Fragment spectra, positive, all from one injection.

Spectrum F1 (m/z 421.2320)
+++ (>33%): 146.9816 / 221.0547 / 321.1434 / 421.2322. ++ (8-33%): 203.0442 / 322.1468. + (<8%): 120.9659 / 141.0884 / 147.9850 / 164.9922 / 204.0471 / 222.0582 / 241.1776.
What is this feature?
Likely formula C18H39O7P ([M+Na]+, ion C18H39NaO7P+). Class: Organic phosphoric acids and derivatives. Estimated probability 1.00. Observed at 18.9 min.
Peak assignments: m/z 141.0884 C6H14NaO2+; m/z 146.9816 C2H5NaO4P+; m/z 203.0442 C6H13NaO4P+; m/z 221.0547 C6H15NaO5P+; m/z 321.1434 C12H27NaO6P+; m/z 421.2322 C18H39NaO7P+ (precursor)
Ranked candidates for C18H39O7P [M+Na]+: Tri(butoxyethyl)phosphate, CCCCOCCOP(=O)(OCCOCCCC)OCCOCCCC (0.17); none of these (0.83)

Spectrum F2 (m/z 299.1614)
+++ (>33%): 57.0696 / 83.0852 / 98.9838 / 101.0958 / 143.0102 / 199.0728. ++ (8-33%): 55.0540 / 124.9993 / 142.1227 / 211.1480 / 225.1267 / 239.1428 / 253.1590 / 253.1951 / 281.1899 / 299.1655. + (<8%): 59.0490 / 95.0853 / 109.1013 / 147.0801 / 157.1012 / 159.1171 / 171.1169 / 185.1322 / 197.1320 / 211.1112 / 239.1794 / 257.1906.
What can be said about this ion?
Formula C12H27O6P, ion [M+H]+. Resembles Bis(2-butoxyethyl) hydrogen phosphate (O=P(O)(OCCOCCCC)OCCOCCCC) but not peak for peak; possibly an isomer. Observed at 18.9 min.
Peak assignments: m/z 55.0540 C4H7+; m/z 57.0696 C4H9+; m/z 59.0490 C3H7O+; m/z 83.0852 C6H11+; m/z 98.9838 H4O4P+; m/z 101.0958 C6H13O+; m/z 143.0102 C2H8O5P+; m/z 199.0728 C6H16O5P+

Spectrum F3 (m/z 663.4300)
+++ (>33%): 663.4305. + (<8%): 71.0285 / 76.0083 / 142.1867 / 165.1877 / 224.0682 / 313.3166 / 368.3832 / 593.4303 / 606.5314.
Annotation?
Unassigned. Observed at 19.2 min.

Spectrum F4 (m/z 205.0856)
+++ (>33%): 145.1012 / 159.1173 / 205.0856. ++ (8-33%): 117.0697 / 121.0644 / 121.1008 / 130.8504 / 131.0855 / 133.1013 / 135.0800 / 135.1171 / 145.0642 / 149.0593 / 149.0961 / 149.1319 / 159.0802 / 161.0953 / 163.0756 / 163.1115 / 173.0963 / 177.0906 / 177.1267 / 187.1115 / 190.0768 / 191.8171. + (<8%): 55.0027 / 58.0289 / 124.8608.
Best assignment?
Composition C12H13O3+; not identified further. Estimated probability 0.99. Observed at 19.3 min.
Peak assignments: m/z 117.0697 C9H9+; m/z 121.0644 C8H9O+; m/z 121.1008 C9H13+; m/z 131.0855 C10H11+; m/z 133.1013 C10H13+; m/z 135.0800 C9H11O+; m/z 145.0642 C10H9O+; m/z 149.0593 C9H9O2+; m/z 149.0961 C10H13O+; m/z 159.0802 C11H11O+; m/z 161.0953 C11H13O+; m/z 163.0756 C10H11O2+; m/z 177.0906 C11H13O2+; m/z 205.0856 C12H13O3+ (precursor)

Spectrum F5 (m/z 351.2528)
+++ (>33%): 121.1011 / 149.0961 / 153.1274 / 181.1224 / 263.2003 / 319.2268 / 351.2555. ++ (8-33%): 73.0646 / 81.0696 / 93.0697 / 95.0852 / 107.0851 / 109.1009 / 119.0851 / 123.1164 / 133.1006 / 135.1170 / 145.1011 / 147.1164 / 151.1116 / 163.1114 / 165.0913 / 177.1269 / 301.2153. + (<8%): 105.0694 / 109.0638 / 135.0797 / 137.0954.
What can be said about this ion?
Composition C21H35O4+; not identified further. Estimated probability 1.00. Observed at 19.3 min.
Peak assignments: m/z 73.0646 C4H9O+; m/z 81.0696 C6H9+; m/z 93.0697 C7H9+; m/z 95.0852 C7H11+; m/z 105.0694 C8H9+; m/z 107.0851 C8H11+; m/z 109.0638 C7H9O+; m/z 109.1009 C8H13+; m/z 119.0851 C9H11+; m/z 121.1011 C9H13+; m/z 123.1164 C9H15+; m/z 133.1006 C10H13+; m/z 135.0797 C9H11O+; m/z 135.1170 C10H15+; m/z 137.0954 C9H13O+; m/z 145.1011 C11H13+; m/z 147.1164 C11H15+; m/z 149.0961 C10H13O+; m/z 151.1116 C10H15O+; m/z 153.1274 C10H17O+; m/z 163.1114 C11H15O+; m/z 165.0913 C10H13O2+; m/z 177.1269 C12H17O+; m/z 181.1224 C11H17O2+; m/z 263.2003 C17H27O2+; m/z 301.2153 C20H29O2+; m/z 319.2268 C20H31O3+; m/z 351.2555 C21H35O4+ (precursor)

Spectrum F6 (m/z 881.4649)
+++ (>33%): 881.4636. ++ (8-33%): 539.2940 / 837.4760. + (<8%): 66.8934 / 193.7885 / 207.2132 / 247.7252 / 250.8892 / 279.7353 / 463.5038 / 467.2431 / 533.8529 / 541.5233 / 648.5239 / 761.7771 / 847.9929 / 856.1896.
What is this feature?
Not annotated. Observed at 19.3 min.

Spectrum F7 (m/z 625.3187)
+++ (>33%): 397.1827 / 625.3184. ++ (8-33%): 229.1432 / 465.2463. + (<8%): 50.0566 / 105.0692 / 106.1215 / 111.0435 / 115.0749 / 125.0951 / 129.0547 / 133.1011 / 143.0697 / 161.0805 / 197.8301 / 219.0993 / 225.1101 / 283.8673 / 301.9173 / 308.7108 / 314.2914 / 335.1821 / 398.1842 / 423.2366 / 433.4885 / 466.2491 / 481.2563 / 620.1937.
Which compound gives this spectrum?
Likely formula C30H50O12 ([M+Na]+, ion C30H50NaO12+). Estimated probability 0.97. Observed at 19.4 min.
Peak assignments: m/z 111.0435 C6H7O2+; m/z 115.0749 C6H11O2+; m/z 129.0547 C6H9O3+; m/z 143.0697 C7H11O3+; m/z 161.0805 C7H13O4+; m/z 225.1101 C10H18NaO4+; m/z 229.1432 C12H21O4+; m/z 397.1827 C18H30NaO8+; m/z 423.2366 C23H35O7+; m/z 465.2463 C23H38NaO8+; m/z 625.3184 C30H50NaO12+ (precursor)

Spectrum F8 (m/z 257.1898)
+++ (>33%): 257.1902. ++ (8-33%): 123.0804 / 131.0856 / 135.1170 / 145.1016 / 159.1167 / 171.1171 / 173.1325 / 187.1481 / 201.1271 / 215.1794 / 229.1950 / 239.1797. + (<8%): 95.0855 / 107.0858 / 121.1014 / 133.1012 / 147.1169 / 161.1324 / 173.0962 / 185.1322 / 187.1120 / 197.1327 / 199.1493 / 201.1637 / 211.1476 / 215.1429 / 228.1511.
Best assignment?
Composition C18H25O+; not identified further. Estimated probability 1.00. Observed at 19.4 min.
Peak assignments: m/z 95.0855 C7H11+; m/z 107.0858 C8H11+; m/z 121.1014 C9H13+; m/z 123.0804 C8H11O+; m/z 131.0856 C10H11+; m/z 133.1012 C10H13+; m/z 135.1170 C10H15+; m/z 145.1016 C11H13+; m/z 147.1169 C11H15+; m/z 159.1167 C12H15+; m/z 161.1324 C12H17+; m/z 171.1171 C13H15+; m/z 173.0962 C12H13O+; m/z 173.1325 C13H17+; m/z 185.1322 C14H17+; m/z 187.1120 C13H15O+; m/z 187.1481 C14H19+; m/z 197.1327 C15H17+; m/z 201.1271 C14H17O+; m/z 201.1637 C15H21+; m/z 211.1476 C16H19+; m/z 215.1429 C15H19O+; m/z 215.1794 C16H23+; m/z 228.1511 C16H20O+•; m/z 229.1950 C17H25+; m/z 239.1797 C18H23+; m/z 257.1902 C18H25O+ (precursor)

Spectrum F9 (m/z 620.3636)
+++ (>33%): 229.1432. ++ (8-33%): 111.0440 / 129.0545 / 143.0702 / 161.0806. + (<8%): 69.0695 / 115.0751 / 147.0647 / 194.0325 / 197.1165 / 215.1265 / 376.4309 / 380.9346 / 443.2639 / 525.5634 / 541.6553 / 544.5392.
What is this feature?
Likely formula C30H50O12 ([M+NH4]+, ion C30H54NO12+). Estimated probability 0.97. Observed at 19.4 min.
Peak assignments: m/z 69.0695 C5H9+; m/z 111.0440 C6H7O2+; m/z 115.0751 C6H11O2+; m/z 129.0545 C6H9O3+; m/z 143.0702 C7H11O3+; m/z 147.0647 C6H11O4+; m/z 161.0806 C7H13O4+; m/z 197.1165 C11H17O3+; m/z 229.1432 C12H21O4+; m/z 443.2639 C23H39O8+

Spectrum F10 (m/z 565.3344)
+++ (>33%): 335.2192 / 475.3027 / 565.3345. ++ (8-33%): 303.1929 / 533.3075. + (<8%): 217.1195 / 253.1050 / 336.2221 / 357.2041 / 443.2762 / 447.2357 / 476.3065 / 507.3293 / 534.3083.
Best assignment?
Likely formula C29H50O9 ([M+Na]+, ion C29H50NaO9+). Estimated probability 0.98. Observed at 19.5 min.
Peak assignments: m/z 253.1050 C11H18NaO5+; m/z 303.1929 C17H28NaO3+; m/z 335.2192 C18H32NaO4+; m/z 443.2762 C25H40NaO5+; m/z 447.2357 C23H36NaO7+; m/z 475.3027 C26H44NaO6+; m/z 533.3075 C28H46NaO8+; m/z 565.3345 C29H50NaO9+ (precursor)

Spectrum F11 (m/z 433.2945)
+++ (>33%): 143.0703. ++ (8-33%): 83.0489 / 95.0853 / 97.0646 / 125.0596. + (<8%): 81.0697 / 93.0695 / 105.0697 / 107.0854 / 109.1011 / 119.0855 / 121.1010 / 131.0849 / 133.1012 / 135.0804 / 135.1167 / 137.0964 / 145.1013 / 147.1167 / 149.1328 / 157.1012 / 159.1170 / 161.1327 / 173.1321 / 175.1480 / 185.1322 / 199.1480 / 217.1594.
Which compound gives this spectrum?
Composition C26H41O5+; not identified further. Estimated probability 1.00. Observed at 19.6 min.
Peak assignments: m/z 81.0697 C6H9+; m/z 83.0489 C5H7O+; m/z 93.0695 C7H9+; m/z 95.0853 C7H11+; m/z 97.0646 C6H9O+; m/z 107.0854 C8H11+; m/z 109.1011 C8H13+; m/z 119.0855 C9H11+; m/z 121.1010 C9H13+; m/z 125.0596 C7H9O2+; m/z 133.1012 C10H13+; m/z 135.1167 C10H15+; m/z 143.0703 C7H11O3+; m/z 145.1013 C11H13+; m/z 147.1167 C11H15+; m/z 159.1170 C12H15+; m/z 161.1327 C12H17+; m/z 173.1321 C13H17+; m/z 175.1480 C13H19+; m/z 199.1480 C15H19+

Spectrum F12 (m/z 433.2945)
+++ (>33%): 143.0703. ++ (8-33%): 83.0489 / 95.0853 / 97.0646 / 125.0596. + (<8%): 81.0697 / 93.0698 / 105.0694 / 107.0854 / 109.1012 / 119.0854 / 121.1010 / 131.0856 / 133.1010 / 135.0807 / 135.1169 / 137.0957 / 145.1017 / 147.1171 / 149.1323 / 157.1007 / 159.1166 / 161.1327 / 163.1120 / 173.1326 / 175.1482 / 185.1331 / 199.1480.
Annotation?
Composition C26H41O5+; not identified further. Estimated probability 1.00. Observed at 19.6 min.
Peak assignments: m/z 81.0697 C6H9+; m/z 83.0489 C5H7O+; m/z 93.0698 C7H9+; m/z 95.0853 C7H11+; m/z 97.0646 C6H9O+; m/z 107.0854 C8H11+; m/z 109.1012 C8H13+; m/z 119.0854 C9H11+; m/z 121.1010 C9H13+; m/z 125.0596 C7H9O2+; m/z 133.1010 C10H13+; m/z 135.1169 C10H15+; m/z 143.0703 C7H11O3+; m/z 145.1017 C11H13+; m/z 147.1171 C11H15+; m/z 149.1323 C11H17+; m/z 159.1166 C12H15+; m/z 161.1327 C12H17+; m/z 173.1326 C13H17+; m/z 175.1482 C13H19+; m/z 199.1480 C15H19+

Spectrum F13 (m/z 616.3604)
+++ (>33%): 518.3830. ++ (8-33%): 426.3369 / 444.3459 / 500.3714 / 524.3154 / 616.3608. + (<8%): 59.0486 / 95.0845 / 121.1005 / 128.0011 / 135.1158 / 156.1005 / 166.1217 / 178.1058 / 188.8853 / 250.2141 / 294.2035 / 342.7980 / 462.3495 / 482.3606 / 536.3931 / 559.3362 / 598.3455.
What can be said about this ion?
No confident match or formula. Observed at 19.7 min.

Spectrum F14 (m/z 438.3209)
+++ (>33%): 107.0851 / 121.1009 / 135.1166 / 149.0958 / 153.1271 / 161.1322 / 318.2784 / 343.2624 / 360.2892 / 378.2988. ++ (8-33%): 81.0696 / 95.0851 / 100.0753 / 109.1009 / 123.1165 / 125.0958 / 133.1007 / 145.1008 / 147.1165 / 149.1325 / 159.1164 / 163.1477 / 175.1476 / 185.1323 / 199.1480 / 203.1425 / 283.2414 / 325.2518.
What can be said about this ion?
Composition C25H44NO5+; not identified further. Estimated probability 0.99. Observed at 19.7 min.
Peak assignments: m/z 81.0696 C6H9+; m/z 95.0851 C7H11+; m/z 100.0753 C5H10NO+; m/z 107.0851 C8H11+; m/z 109.1009 C8H13+; m/z 121.1009 C9H13+; m/z 123.1165 C9H15+; m/z 125.0958 C8H13O+; m/z 133.1007 C10H13+; m/z 135.1166 C10H15+; m/z 145.1008 C11H13+; m/z 147.1165 C11H15+; m/z 149.0958 C10H13O+; m/z 149.1325 C11H17+; m/z 153.1271 C10H17O+; m/z 159.1164 C12H15+; m/z 161.1322 C12H17+; m/z 163.1477 C12H19+; m/z 175.1476 C13H19+; m/z 185.1323 C14H17+; m/z 199.1480 C15H19+; m/z 203.1425 C14H19O+; m/z 318.2784 C21H36NO+; m/z 325.2518 C23H33O+; m/z 343.2624 C23H35O2+; m/z 360.2892 C23H38NO2+; m/z 378.2988 C23H40NO3+

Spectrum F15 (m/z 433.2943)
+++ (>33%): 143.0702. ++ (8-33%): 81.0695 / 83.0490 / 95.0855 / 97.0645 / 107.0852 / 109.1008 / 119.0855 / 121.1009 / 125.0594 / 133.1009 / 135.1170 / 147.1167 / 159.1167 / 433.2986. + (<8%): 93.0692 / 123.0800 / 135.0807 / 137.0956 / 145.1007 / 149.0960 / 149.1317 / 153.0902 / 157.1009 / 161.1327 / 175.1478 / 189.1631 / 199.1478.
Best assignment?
Composition C26H41O5+; not identified further. Estimated probability 1.00. Observed at 19.9 min.
Peak assignments: m/z 81.0695 C6H9+; m/z 83.0490 C5H7O+; m/z 93.0692 C7H9+; m/z 95.0855 C7H11+; m/z 97.0645 C6H9O+; m/z 107.0852 C8H11+; m/z 109.1008 C8H13+; m/z 119.0855 C9H11+; m/z 121.1009 C9H13+; m/z 123.0800 C8H11O+; m/z 125.0594 C7H9O2+; m/z 133.1009 C10H13+; m/z 135.0807 C9H11O+; m/z 135.1170 C10H15+; m/z 137.0956 C9H13O+; m/z 143.0702 C7H11O3+; m/z 145.1007 C11H13+; m/z 147.1167 C11H15+; m/z 149.0960 C10H13O+; m/z 149.1317 C11H17+; m/z 153.0902 C9H13O2+; m/z 157.1009 C12H13+; m/z 159.1167 C12H15+; m/z 161.1327 C12H17+; m/z 175.1478 C13H19+; m/z 189.1631 C14H21+; m/z 199.1478 C15H19+; m/z 433.2986 C26H41O5+ (precursor)

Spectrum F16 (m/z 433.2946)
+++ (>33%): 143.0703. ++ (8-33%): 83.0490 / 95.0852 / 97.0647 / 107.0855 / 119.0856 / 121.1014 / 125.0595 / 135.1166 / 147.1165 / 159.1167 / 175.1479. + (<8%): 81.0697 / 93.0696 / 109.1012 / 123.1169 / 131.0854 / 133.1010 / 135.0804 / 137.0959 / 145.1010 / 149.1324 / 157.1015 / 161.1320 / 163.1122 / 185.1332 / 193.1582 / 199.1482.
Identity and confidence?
Composition C26H41O5+; not identified further. Estimated probability 1.00. Observed at 20.0 min.
Peak assignments: m/z 81.0697 C6H9+; m/z 83.0490 C5H7O+; m/z 93.0696 C7H9+; m/z 95.0852 C7H11+; m/z 97.0647 C6H9O+; m/z 107.0855 C8H11+; m/z 109.1012 C8H13+; m/z 119.0856 C9H11+; m/z 121.1014 C9H13+; m/z 125.0595 C7H9O2+; m/z 131.0854 C10H11+; m/z 133.1010 C10H13+; m/z 135.0804 C9H11O+; m/z 135.1166 C10H15+; m/z 137.0959 C9H13O+; m/z 143.0703 C7H11O3+; m/z 145.1010 C11H13+; m/z 147.1165 C11H15+; m/z 149.1324 C11H17+; m/z 157.1015 C12H13+; m/z 159.1167 C12H15+; m/z 161.1320 C12H17+; m/z 163.1122 C11H15O+; m/z 175.1479 C13H19+; m/z 199.1482 C15H19+

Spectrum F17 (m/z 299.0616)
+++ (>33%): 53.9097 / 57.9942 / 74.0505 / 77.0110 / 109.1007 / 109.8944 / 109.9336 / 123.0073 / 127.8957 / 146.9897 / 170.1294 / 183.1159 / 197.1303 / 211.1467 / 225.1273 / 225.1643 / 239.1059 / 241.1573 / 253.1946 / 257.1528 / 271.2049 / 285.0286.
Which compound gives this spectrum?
Unknown. Observed at 20.3 min.

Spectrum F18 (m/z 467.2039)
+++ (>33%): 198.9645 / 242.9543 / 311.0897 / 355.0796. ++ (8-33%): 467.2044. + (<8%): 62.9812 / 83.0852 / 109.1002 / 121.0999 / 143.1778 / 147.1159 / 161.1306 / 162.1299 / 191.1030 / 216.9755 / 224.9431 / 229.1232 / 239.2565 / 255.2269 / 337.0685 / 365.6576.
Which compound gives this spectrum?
No confident match or formula. Observed at 20.4 min.

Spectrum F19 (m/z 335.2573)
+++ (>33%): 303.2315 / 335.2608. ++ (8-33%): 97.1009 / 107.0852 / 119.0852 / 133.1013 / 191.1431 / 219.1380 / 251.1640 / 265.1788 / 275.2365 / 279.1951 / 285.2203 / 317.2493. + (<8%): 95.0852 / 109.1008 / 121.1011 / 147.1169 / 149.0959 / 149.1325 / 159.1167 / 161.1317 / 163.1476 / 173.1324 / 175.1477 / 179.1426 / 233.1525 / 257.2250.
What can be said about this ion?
No confident match or formula. Observed at 20.4 min.

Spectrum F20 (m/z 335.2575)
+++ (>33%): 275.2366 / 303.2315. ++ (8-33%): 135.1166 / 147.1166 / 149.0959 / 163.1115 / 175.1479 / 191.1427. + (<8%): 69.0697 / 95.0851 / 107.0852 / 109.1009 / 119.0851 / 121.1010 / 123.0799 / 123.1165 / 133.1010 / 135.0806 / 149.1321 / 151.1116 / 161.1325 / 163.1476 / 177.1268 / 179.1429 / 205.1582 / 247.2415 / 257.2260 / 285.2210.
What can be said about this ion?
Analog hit: a known compound | C=C1CCC2C(C)(C)CCCC2(C)C1CCC(=CC(=O)OC)COC(C)=O | [M+H]+ | delta -42.0106 | -C2H2O. So [M+H]+ of C21H34O3. The formula is firmer than the structure. Observed at 20.5 min.
Peak assignments: m/z 95.0851 C7H11+; m/z 107.0852 C8H11+; m/z 109.1009 C8H13+; m/z 119.0851 C9H11+; m/z 121.1010 C9H13+; m/z 123.0799 C8H11O+; m/z 123.1165 C9H15+; m/z 133.1010 C10H13+; m/z 135.0806 C9H11O+; m/z 135.1166 C10H15+; m/z 147.1166 C11H15+; m/z 149.1321 C11H17+; m/z 151.1116 C10H15O+; m/z 161.1325 C12H17+; m/z 163.1476 C12H19+; m/z 175.1479 C13H19+; m/z 179.1429 C12H19O+; m/z 205.1582 C14H21O+; m/z 257.2260 C19H29+; m/z 275.2366 C19H31O+; m/z 285.2210 C20H29O+; m/z 303.2315 C20H31O2+

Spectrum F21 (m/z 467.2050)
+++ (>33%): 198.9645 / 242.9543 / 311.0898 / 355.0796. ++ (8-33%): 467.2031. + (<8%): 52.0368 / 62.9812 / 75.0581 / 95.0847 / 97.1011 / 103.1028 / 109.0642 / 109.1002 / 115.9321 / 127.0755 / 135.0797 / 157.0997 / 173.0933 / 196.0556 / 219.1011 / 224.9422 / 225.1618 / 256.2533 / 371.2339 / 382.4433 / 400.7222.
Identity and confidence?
Unknown. Observed at 20.5 min.

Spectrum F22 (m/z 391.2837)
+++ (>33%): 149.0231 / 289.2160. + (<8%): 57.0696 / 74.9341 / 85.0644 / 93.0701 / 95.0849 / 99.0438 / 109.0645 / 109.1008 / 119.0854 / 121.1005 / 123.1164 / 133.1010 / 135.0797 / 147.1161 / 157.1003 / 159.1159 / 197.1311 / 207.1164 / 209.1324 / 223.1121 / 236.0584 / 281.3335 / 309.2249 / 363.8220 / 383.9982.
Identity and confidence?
Likely formula C24H38O4 ([M+H]+, ion C24H39O4+). Estimated probability 0.91. Observed at 20.6 min.
Peak assignments: m/z 85.0644 C5H9O+; m/z 95.0849 C7H11+; m/z 109.1008 C8H13+; m/z 149.0231 C8H5O3+; m/z 159.1159 C12H15+; m/z 289.2160 C19H29O2+
Ranked candidates for C24H38O4 [M+H]+: CC12CCC3C(CCC4=CC(OC5CCCCO5)CCC43CO)C1CCC2O (0.07); CCC(C)C(=O)OC1CCC2(C)C(CCC3C4CCC(=O)OC4(C)CCC32)C1 (0.05); none of these (0.88)

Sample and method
Source given for the study: environmental samples
Instrument: Q Exactive
Preparation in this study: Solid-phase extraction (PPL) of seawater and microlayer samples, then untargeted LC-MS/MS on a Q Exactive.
Material: dissolved organic matter
Setting: seaspray mesocosm
Extract: solid-phase extraction (PPL)
Project: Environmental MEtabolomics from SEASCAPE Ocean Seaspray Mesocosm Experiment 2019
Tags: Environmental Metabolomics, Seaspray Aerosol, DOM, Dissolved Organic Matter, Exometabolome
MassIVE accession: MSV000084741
